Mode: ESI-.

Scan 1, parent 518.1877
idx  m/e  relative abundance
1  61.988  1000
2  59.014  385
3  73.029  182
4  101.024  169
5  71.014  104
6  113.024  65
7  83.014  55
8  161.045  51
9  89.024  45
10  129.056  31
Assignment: Best ion formula, uncertain: C22H32NO13-. Collision energy 27.5.
Assigned peaks: 161.045 C6H9O5-; 113.024 C5H5O3-; 101.024 C4H5O3-; 89.024 C3H5O3-; 83.014 C4H3O2-; 73.029 C3H5O2-; 71.014 C3H3O2-; 59.014 C2H3O2-

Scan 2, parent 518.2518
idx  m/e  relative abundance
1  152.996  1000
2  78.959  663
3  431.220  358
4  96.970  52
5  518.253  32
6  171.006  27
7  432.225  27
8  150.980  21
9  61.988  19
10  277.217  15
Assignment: Lipid LPS 18:3 (C24H42NO9P, [M-H]-); chains and positions are not fixed. Collision energy 27.5.
Assigned peaks: 518.253 precursor; 152.996 C3H6O5P-; 96.970 H2O4P-; 78.959 O3P-

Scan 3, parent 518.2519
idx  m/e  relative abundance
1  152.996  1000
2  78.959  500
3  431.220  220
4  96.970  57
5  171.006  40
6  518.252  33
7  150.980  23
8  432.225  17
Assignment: Lipid LPS 18:3 (C24H42NO9P, [M-H]-); chains and positions are not fixed. Collision energy 27.5.
Assigned peaks: 518.252 precursor; 171.006 C3H8O6P-; 152.996 C3H6O5P-; 96.970 H2O4P-; 78.959 O3P-

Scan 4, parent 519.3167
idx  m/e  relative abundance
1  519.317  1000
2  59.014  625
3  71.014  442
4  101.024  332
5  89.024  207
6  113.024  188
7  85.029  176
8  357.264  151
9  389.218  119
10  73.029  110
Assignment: Ion C26H47O10-, likely [M-H]- of C26H48O10; structure open. Collision energy 27.5.
Assigned peaks: 519.317 precursor; 113.024 C5H5O3-; 101.024 C4H5O3-; 89.024 C3H5O3-; 85.029 C4H5O2-; 73.029 C3H5O2-; 71.014 C3H3O2-; 59.014 C2H3O2-

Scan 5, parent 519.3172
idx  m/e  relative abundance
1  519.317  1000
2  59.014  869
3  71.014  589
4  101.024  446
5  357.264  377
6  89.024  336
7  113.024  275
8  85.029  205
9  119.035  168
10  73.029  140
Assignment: Ion C26H47O10-, likely [M-H]- of C26H48O10; structure open. Collision energy 27.5.
Assigned peaks: 519.317 precursor; 119.035 C4H7O4-; 113.024 C5H5O3-; 101.024 C4H5O3-; 89.024 C3H5O3-; 85.029 C4H5O2-; 73.029 C3H5O2-; 71.014 C3H3O2-; 59.014 C2H3O2-

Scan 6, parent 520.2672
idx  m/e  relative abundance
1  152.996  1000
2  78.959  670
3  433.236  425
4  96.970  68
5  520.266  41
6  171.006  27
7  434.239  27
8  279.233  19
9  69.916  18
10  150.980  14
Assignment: Ion C24H43NO9P-, likely [M-H]- of C24H44NO9P; structure open. Collision energy 27.5.
Assigned peaks: 520.266 precursor; 152.996 C3H6O5P-; 96.970 H2O4P-; 78.959 O3P-

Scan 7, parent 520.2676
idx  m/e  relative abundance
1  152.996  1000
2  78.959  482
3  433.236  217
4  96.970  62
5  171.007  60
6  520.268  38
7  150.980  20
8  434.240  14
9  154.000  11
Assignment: Ion C24H43NO9P-, likely [M-H]- of C24H44NO9P; structure open. Class: Glycerophospholipids. Collision energy 27.5.
Assigned peaks: 520.268 precursor; 171.007 C3H8O6P-; 152.996 C3H6O5P-; 96.970 H2O4P-; 78.959 O3P-

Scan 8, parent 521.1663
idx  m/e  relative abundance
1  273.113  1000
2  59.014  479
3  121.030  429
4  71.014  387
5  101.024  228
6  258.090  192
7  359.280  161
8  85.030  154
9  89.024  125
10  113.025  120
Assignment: Ion C25H29O12-, likely [M-H]- of C25H30O12; structure open. Collision energy 27.5.
Assigned peaks: 273.113 C16H17O4-; 258.090 C15H14O4-•; 121.030 C7H5O2-; 113.025 C5H5O3-; 101.024 C4H5O3-; 89.024 C3H5O3-; 85.030 C4H5O2-; 71.014 C3H3O2-; 59.014 C2H3O2-

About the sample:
Source given for the study: Bletilla striata
MS platform: Q Exactive
Project: Reference metabolome of Bletilla striata, several tissues, redundant spectra removed
